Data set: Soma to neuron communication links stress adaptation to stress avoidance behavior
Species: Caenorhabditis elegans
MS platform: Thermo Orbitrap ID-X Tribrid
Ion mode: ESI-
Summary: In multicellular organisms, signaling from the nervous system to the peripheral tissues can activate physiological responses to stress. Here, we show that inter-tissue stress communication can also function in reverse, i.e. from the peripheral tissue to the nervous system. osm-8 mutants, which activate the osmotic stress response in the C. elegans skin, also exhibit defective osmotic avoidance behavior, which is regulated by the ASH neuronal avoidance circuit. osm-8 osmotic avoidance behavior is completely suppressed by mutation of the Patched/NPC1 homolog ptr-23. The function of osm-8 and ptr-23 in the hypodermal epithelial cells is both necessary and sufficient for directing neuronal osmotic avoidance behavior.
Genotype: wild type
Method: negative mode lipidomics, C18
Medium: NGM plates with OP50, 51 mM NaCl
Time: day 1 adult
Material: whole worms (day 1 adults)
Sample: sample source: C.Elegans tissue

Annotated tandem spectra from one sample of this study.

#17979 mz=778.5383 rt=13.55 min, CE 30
strong (>30%): 297.280 [C19H37O2-] 301.217 [C20H29O2-]
medium (5-30%): 140.012 [C2H7NO4P-] 196.039 [C5H11NO5P-] 257.228 [C19H29-] 295.263 [C19H35O2-] 302.221 303.234 [C20H31O2-] 494.324 [C24H49NO7P-] 778.539 [C44H77NO8P- precursor]
weak (<5%): 203.181 298.284
[M-H]- of PE 19:0_20:5, C44H78NO8P (rule-based lipid annotation). Chain lengths come from the fragments; sn-positions and double-bond positions are open.

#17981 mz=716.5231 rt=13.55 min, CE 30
strong (>30%): 267.233 [C17H31O2-] 269.248 [C17H33O2-] 281.248 [C18H33O2-]
medium (5-30%): 140.011 [C2H7NO4P-] 241.218 255.232 [C16H31O2-] 268.237 295.265 [C19H35O2-] 716.524 [C39H75NO8P- precursor]
weak (<5%): 466.296
Level 3: PE 34:1 | C39H76NO8P | [M-H]-. Only the total of carbons and double bonds is known.

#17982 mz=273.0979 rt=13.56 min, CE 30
strong (>30%): 59.014 [C2H3O2-] 87.009 [C3H3O3-] 213.077 [C10H13O5-] 273.098 [C12H17O7- precursor]
medium (5-30%): 57.035 [C3H5O-] 139.076 [C8H11O2-] 174.021 252.931
The ion is C12H17O7-.

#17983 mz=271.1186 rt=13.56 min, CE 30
strong (>30%): 59.014 [C2H3O2-] 87.009 [C3H3O3-] 271.120 [C13H19O6- precursor]
medium (5-30%): 57.034 [C3H5O-] 114.135 183.103 [C10H15O3-]
The ion is C13H19O6-.

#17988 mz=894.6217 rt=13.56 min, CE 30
strong (>30%): 303.233 [C20H31O2-] 309.281
medium (5-30%): 304.238 534.357 [C27H53NO7P-] 820.591
[M+CH3COO]- of PC 20:1_20:4, C48H86NO8P (rule-based lipid annotation).

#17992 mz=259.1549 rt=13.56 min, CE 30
strong (>30%): 59.014 [C2H3O2-] 87.009 [C3H3O3-] 259.156 [C13H23O5- precursor]
medium (5-30%): 57.035 [C3H5O-] 73.029 [C3H5O2-] 84.928 95.050 [C6H7O-] 142.040 143.072 [C7H11O3-]
The ion is C13H23O5-.

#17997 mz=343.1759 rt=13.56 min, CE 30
strong (>30%): 59.014 [C2H3O2-]
medium (5-30%): 57.035 [C3H5O-] 87.009 [C3H3O3-] 127.040 [C6H7O3-]
The ion is C17H27O7-.

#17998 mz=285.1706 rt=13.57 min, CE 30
strong (>30%): 57.035 [C3H5O-] 59.014 [C2H3O2-] 285.172 [C15H25O5- precursor]
medium (5-30%): 257.142
The ion is C15H25O5-.

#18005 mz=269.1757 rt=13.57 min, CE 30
strong (>30%): 56.939 59.014 [C2H3O2-] 73.029 [C3H5O2-] 185.861 269.177 [C15H25O4- precursor]
The ion is C15H25O4-.

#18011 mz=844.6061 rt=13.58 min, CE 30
strong (>30%): 267.233 [C17H31O2-] 281.248 [C18H33O2-] 295.264 [C19H35O2-] 770.570 [C43H81NO8P-]
medium (5-30%): 168.043 [C4H11NO4P-] 255.233 [C16H31O2-] 307.264 [C20H35O2-] 771.576
weak (<5%): 224.069 [C7H15NO5P-] 282.251 296.268 492.309 [C24H47NO7P-] 506.325 [C25H49NO7P-]
Fragments are those of a phosphatidylcholine. Mass fits PC 36:2, C44H84NO8P, as [M+CH3COO]-.

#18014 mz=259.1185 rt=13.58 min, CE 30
strong (>30%): 59.014 [C2H3O2-] 87.009 [C3H3O3-] 259.119 [C12H19O6- precursor]
medium (5-30%): 57.034 [C3H5O-] 99.045 [C5H7O2-]
The ion is C12H19O6-.

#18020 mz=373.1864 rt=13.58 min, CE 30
strong (>30%): 59.014 [C2H3O2-] 87.009 [C3H3O3-]
medium (5-30%): 57.035 [C3H5O-] 241.121 261.788
The ion is C18H29O8-.

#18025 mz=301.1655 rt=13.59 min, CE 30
strong (>30%): 59.014 [C2H3O2-] 301.165 [C15H25O6- precursor]
medium (5-30%): 78.924 87.009 [C3H3O3-] 87.898 201.158
The ion is C15H25O6-.

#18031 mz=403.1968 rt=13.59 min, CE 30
strong (>30%): 59.014 [C2H3O2-] 97.066 [C6H9O-]
medium (5-30%): 57.035 [C3H5O-] 87.009 [C3H3O3-] 99.046 [C5H7O2-] 113.061 [C6H9O2-] 292.232
The ion is C19H31O9-.

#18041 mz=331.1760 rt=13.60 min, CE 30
strong (>30%): 59.014 [C2H3O2-]
medium (5-30%): 87.009 [C3H3O3-] 88.936 127.003 [C5H3O4-] 167.921 271.120 [C13H19O6-] 331.177 [C16H27O7- precursor]
The ion is C16H27O7-.

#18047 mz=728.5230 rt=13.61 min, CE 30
strong (>30%): 267.233 [C17H31O2-] 279.233 [C18H31O2-] 281.248 [C18H33O2-]
medium (5-30%): 140.012 [C2H7NO4P-] 196.039 [C5H11NO5P-] 251.202 [C16H27O2-] 253.218 [C16H29O2-] 265.216 [C17H29O2-] 268.237 269.249 [C17H33O2-] 283.265 [C18H35O2-] 295.265 728.523 [C40H75NO8P- precursor]
weak (<5%): 100.933 116.003 255.123 278.287 281.285 [C19H37O-] 282.254 297.279 464.282 478.293
Head-group and chain ions give phosphatidylethanolamine: PE 17:1_18:1, C40H76NO8P, [M-H]-.

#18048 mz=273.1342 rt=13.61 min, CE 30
strong (>30%): 59.014 [C2H3O2-] 87.009 [C3H3O3-] 169.088 213.078 [C10H13O5-] 273.135 [C13H21O6- precursor]
medium (5-30%): 57.034 [C3H5O-] 63.980 127.039 [C6H7O3-] 211.095 255.123 [C13H19O5-]
The ion is C13H21O6-.

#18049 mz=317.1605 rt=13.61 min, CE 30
strong (>30%): 59.014 [C2H3O2-] 87.009 [C3H3O3-] 99.045 [C5H7O2-] 113.061 [C6H9O2-] 317.161 [C15H25O7- precursor]
medium (5-30%): 52.894 57.035 [C3H5O-] 80.088 122.894 127.041 [C6H7O3-] 145.051 [C6H9O4-] 229.888 242.821
The ion is C15H25O7-.
